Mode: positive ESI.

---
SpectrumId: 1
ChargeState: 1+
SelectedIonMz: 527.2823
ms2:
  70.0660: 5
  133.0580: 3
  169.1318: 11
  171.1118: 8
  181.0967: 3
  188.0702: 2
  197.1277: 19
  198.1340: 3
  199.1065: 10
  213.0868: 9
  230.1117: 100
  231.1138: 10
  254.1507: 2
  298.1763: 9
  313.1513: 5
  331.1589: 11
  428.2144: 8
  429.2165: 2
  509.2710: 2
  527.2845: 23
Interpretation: Ion C23H39N6O8+, likely [M+H]+ of C23H38N6O8; structure open. Class: Peptidomimetics. Confidence 0.98. tR 1.0 min.
Structure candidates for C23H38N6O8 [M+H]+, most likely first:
CC(C)C(N)C(=O)N1CCCC1C(=O)NC(C(=O)N1CCCC1C(=O)NC(CC(N)=O)C(=O)O)C(C)O (in silico) 0.20
something else 0.80
Annotated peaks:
169.1318: C9H17N2O+
171.1118: C8H15N2O2+
197.1277: C10H17N2O2+
199.1065: C9H15N2O3+
213.0868: C10H9N6+
230.1117: C9H16N3O4+
298.1763: C19H24NO2+
331.1589: C13H23N4O6+

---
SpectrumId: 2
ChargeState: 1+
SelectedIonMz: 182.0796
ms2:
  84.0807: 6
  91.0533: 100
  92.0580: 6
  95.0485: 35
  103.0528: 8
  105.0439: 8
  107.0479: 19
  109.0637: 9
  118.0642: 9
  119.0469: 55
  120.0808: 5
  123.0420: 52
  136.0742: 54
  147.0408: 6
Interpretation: Putatively Tyrosine (C9H11NO3, [M+H]+): NC(Cc1ccc(O)cc1)C(=O)O Stereochemistry is not determined. Compound class: Organic acids and derivatives / Carboxylic acids and derivatives. tR 0.4 min.
Annotated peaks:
91.0533: C7H7+ benzyl/tropylium
95.0485: C6H7O+ (C3H5NO2 lost)
103.0528: C8H7+ (CH5NO3 lost)
107.0479: C7H7O+ hydroxybenzyl
109.0637: C7H9O+ (C2H3NO2 lost)
118.0642: C8H8N+ (CH2O2 + H2O lost)
119.0469: C8H7O+ (CH5NO2 lost)
123.0420: C7H7O2+ (C2H5NO lost)
136.0742: C8H10NO+ tyrosine immonium

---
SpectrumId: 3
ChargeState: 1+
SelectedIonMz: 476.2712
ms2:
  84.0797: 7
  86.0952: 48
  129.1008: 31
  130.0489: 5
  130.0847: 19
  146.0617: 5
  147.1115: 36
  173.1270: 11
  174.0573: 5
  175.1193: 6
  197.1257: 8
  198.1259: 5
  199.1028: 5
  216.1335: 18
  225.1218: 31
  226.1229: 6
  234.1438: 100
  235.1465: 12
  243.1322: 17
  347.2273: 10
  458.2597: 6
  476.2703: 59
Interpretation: Ion C20H38N5O8+, likely [M+H]+ of C20H37N5O8; structure open. Class: Polypeptides. Confidence 0.97. tR 0.7 min.
Annotated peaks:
84.0797: C5H10N+
86.0952: C5H12N+
129.1008: C6H13N2O+
130.0489: C5H8NO3+
130.0847: C6H12NO2+
147.1115: C6H15N2O2+
173.1270: C8H17N2O2+
197.1257: C10H17N2O2+
198.1259: C14H16N+
199.1028: C4H15N4O5+
225.1218: C11H17N2O3+
243.1322: C11H19N2O4+
476.2703: precursor

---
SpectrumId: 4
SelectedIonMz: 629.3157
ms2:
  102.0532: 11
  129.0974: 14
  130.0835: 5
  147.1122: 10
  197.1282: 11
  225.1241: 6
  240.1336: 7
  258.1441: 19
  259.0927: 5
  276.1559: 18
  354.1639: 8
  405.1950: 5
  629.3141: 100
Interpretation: No annotation. tR 1.9 min.

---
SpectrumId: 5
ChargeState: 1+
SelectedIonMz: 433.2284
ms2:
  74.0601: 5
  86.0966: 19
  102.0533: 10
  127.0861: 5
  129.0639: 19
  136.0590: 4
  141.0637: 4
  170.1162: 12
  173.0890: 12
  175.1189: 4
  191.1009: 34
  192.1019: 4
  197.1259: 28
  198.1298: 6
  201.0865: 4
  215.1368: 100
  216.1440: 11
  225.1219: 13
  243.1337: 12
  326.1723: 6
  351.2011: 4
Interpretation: Ion C18H33N4O8+, likely [M+H]+ of C18H32N4O8; structure open. Confidence 0.99. tR 1.0 min.
Annotated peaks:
74.0601: C3H8NO+
86.0966: C5H12N+
102.0533: C4H8NO2+
127.0861: C6H11N2O+
129.0639: C5H9N2O2+
170.1162: C9H16NO2+
191.1009: C7H15N2O4+
197.1259: C10H17N2O2+
215.1368: C10H19N2O3+
225.1219: C11H17N2O3+
351.2011: C17H27N4O4+ (CH6O4 lost)

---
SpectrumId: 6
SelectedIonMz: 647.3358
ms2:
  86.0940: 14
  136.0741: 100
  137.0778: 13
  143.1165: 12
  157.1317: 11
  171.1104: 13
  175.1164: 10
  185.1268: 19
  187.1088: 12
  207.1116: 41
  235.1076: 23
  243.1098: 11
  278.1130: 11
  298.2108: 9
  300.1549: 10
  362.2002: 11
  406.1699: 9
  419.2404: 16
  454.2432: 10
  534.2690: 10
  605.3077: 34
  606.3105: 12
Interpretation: Unknown. tR 4.1 min.

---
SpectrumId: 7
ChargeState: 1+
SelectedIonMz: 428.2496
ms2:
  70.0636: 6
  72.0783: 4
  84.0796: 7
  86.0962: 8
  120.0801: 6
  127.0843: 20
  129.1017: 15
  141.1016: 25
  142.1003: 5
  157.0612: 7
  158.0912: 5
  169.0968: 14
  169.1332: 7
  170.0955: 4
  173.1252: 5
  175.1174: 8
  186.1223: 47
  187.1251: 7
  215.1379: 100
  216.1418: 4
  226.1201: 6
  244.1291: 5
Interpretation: Ion C19H34N5O6+, likely [M+H]+ of C19H33N5O6; structure open. Class: Polypeptides. Confidence 0.94. tR 2.8 min.
Structure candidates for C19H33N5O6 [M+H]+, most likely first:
CC(C)C(NC(=O)C1CCCN1C(=O)C(NC(=O)C(N)CC(N)=O)C(C)C)C(=O)O (in silico) 0.08
CC(N)C(=O)NC(C)C(=O)NC(C)C(=O)N1CCCC1C(=O)NC(C(=O)O)C(C)C 0.06
something else 0.86
Annotated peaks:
70.0636: C4H8N+
84.0796: C5H10N+
86.0962: C5H12N+
120.0801: C8H10N+
129.1017: C6H13N2O+
141.1016: C7H13N2O+
158.0912: C6H12N3O2+
175.1174: C6H15N4O2+
186.1223: C8H16N3O2+
215.1379: C10H19N2O3+
226.1201: C15H16NO+

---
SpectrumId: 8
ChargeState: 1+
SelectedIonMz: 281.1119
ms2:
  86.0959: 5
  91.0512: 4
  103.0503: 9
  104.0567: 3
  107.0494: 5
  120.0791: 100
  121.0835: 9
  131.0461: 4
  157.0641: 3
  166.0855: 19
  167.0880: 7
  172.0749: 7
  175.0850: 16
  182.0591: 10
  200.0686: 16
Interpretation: C13H16N2O5, [M+H]+: Asp-Phe or an isomer (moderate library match). NC(CC(=O)O)C(O)=NC(Cc1ccccc1)C(=O)O. Belongs to Organic acids and derivatives / Carboxylic acids and derivatives. tR 1.0 min.
Annotated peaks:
120.0791: C8H10N+
157.0641: C11H9O+
166.0855: C9H12NO2+
172.0749: C11H10NO+
175.0850: C10H11N2O+
182.0591: C12H8NO+ (CH9NO4 lost)
200.0686: C12H10NO2+ (CH7NO3 lost)

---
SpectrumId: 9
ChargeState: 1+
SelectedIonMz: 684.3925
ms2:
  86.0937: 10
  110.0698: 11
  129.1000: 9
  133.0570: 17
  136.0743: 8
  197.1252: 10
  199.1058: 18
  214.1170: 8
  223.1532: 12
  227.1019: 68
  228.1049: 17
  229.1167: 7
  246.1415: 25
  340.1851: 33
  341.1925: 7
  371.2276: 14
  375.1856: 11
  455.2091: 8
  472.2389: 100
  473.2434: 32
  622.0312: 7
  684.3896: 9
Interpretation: Ion C31H54N7O10+, likely [M+H]+ of C31H53N7O10; structure open. Class: Carboxylic acids and derivatives. Confidence 0.97. tR 3.7 min.
Annotated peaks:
110.0698: C5H8N3+
129.1000: C6H13N2O+
136.0743: C8H10NO+
199.1058: C9H15N2O3+
214.1170: C9H16N3O3+
246.1415: C10H20N3O4+
455.2091: C20H31N4O8+
684.3896: precursor

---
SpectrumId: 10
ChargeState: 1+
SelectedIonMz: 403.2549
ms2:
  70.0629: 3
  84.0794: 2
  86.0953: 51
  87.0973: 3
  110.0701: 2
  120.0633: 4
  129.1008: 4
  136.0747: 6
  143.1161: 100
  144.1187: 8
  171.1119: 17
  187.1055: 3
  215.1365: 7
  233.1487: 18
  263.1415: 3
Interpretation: Ion C18H35N4O6+, likely [M+H]+ of C18H34N4O6; structure open. Confidence 0.98. tR 3.3 min.
Annotated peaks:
86.0953: C5H12N+
129.1008: C6H13N2O+
136.0747: C8H10NO+
143.1161: C7H15N2O+
171.1119: C8H15N2O2+
215.1365: C10H19N2O3+
233.1487: C10H21N2O4+

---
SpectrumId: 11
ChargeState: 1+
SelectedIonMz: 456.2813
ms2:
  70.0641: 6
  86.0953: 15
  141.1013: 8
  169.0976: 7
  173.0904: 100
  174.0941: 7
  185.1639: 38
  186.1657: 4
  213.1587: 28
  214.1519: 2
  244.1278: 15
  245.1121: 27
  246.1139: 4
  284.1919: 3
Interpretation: Ion C21H38N5O6+, likely [M+H]+ of C21H37N5O6; structure open. Class: Polypeptides. Confidence 0.95. tR 2.4 min.
Annotated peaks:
70.0641: C4H8N+
86.0953: C5H12N+
141.1013: C7H13N2O+
173.0904: C7H13N2O3+
185.1639: C10H21N2O+
213.1587: C11H21N2O2+
244.1278: C10H18N3O4+
245.1121: C10H17N2O5+

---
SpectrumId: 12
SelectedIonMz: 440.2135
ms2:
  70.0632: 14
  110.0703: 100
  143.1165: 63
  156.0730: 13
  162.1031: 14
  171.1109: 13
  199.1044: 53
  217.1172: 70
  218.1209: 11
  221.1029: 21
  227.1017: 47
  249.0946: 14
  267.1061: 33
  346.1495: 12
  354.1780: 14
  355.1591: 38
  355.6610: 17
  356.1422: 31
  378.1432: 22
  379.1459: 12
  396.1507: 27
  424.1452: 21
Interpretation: Unknown. tR 0.8 min.

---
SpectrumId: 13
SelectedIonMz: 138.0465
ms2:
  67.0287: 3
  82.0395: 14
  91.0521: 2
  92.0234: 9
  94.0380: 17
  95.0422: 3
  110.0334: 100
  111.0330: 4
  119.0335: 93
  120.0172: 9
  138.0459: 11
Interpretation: Unknown. tR 0.4 min.

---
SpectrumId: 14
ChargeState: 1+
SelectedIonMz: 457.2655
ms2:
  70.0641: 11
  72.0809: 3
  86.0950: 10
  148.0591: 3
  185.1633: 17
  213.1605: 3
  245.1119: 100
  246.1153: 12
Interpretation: Composition C21H37N4O7+; not identified further. Class: Polypeptides. Confidence 1.00. tR 2.3 min.
Annotated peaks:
70.0641: C4H8N+
86.0950: C5H12N+
185.1633: C10H21N2O+
245.1119: C10H17N2O5+

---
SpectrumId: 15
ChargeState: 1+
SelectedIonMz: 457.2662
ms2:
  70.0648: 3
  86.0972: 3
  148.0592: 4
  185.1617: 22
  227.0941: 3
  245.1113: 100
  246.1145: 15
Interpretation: Composition C21H37N4O7+; not identified further. Class: Polypeptides. Confidence 1.00. tR 2.2 min.
Annotated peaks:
185.1617: C10H21N2O+
245.1113: C10H17N2O5+

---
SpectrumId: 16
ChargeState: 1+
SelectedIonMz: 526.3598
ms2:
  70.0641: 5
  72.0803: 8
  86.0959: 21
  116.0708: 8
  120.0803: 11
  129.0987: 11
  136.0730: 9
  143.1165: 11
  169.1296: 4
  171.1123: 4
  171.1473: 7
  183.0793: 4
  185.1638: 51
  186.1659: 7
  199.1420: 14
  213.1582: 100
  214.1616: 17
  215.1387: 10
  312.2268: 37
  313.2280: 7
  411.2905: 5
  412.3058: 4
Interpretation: Ion C26H48N5O6+, likely [M+H]+ of C26H47N5O6; structure open. Confidence 0.96. tR 3.9 min.
Structure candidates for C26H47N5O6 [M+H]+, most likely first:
CC(C)CC(NC(=O)C(N)C(C)C)C(=O)NC(C(=O)NC(C(=O)N1CCCC1C(=O)O)C(C)C)C(C)C (in silico) 0.08
CC(C)CC(N)C(=O)NC(C(=O)NC(C(=O)NC(C(=O)N1CCCC1C(=O)O)C(C)C)C(C)C)C(C)C (in silico) 0.05
something else 0.87
Annotated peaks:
70.0641: C4H8N+
72.0803: C4H10N+
86.0959: C5H12N+
120.0803: C8H10N+
143.1165: C7H15N2O+
171.1473: C9H19N2O+
185.1638: C10H21N2O+
199.1420: C10H19N2O2+
213.1582: C11H21N2O2+
411.2905: C21H39N4O4+

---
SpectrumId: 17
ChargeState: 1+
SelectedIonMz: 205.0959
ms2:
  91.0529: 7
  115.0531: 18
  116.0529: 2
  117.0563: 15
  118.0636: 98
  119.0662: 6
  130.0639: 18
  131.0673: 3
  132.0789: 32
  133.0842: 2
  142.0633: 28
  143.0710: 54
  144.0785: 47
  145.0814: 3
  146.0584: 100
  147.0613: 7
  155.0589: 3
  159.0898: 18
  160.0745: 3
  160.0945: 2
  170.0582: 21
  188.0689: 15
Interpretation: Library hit: Tryptophan; C11H12N2O2; [M+H]+; NC(Cc1c[nH]c2ccccc12)C(=O)O. A positional isomer or stereoisomer could give the same spectrum. tR 0.9 min.
Annotated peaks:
91.0529: C7H7+
115.0531: C9H7+ (C2H6N2O2 lost)
117.0563: C8H7N+•
118.0636: C8H8N+ (C3H5NO2 lost)
130.0639: C9H8N+ indolylmethyl (quinolinium)
132.0789: C9H10N+ (C2H3NO2 lost)
142.0633: C10H8N+ (CH5NO2 lost)
143.0710: C10H9N+•
144.0785: C10H10N+ (CH3NO2 lost)
146.0584: C9H8NO+ (C2H5NO lost)
159.0898: C10H11N2+ tryptophan immonium
170.0582: C11H8NO+ (H2O + NH3 lost)
188.0689: C11H10NO2+ (NH3 lost)

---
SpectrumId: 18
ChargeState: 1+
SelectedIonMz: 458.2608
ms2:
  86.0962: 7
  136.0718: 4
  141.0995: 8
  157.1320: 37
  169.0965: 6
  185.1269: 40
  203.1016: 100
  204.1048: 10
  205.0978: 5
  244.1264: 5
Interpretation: Composition C20H36N5O7+; not identified further. Class: Polypeptides. Confidence 0.93. tR 1.3 min.
Annotated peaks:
86.0962: C5H12N+
157.1320: C8H17N2O+
169.0965: C8H13N2O2+
185.1269: C9H17N2O2+
203.1016: C8H15N2O4+
205.0978: C16H13+
244.1264: C10H18N3O4+

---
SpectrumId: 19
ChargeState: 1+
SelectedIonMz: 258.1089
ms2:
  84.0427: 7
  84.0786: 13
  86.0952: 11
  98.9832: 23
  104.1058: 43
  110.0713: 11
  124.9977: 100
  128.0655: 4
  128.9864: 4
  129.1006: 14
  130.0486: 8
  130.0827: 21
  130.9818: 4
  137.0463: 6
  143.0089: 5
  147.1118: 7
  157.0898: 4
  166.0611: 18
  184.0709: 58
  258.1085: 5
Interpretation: Tentative: Glycero-3-phosphocholine (C8H20NO6P, [M+H]+), C[N+](C)(C)CCOP(=O)([O-])OCC(O)CO, or a close isomer. Class: Glycerophospholipids. tR 0.3 min.
Annotated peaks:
86.0952: C5H12N+
98.9832: H4O4P+
104.1058: C5H14NO+
124.9977: C2H6O4P+
166.0611: C5H13NO3P+ (C3H8O3 lost)
184.0709: C5H15NO4P+ (C3H6O2 lost)
258.1085: precursor

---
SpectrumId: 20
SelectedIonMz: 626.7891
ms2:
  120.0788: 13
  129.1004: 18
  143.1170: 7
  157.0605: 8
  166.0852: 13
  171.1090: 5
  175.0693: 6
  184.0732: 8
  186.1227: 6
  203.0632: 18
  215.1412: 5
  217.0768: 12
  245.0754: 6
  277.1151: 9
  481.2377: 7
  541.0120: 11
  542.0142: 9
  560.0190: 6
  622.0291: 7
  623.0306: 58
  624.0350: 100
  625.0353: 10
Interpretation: Unknown. tR 3.9 min.

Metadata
Source given for the study: food metagenome
MS platform: maXis
Study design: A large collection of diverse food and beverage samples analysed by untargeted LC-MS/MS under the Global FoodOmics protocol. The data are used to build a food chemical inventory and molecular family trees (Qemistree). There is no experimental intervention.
Preparation in this study: Food samples extracted following Global FoodOmics protocol; analysed by untargeted LC-MS/MS on a maXis qTOF instrument; injection volume and dilution vary.
Sample metadata: material: usipa (boiled maize flour); method: dilution 10x
Dataset: GFOP - subsets - Qemistree
Keywords: food, global foodomics
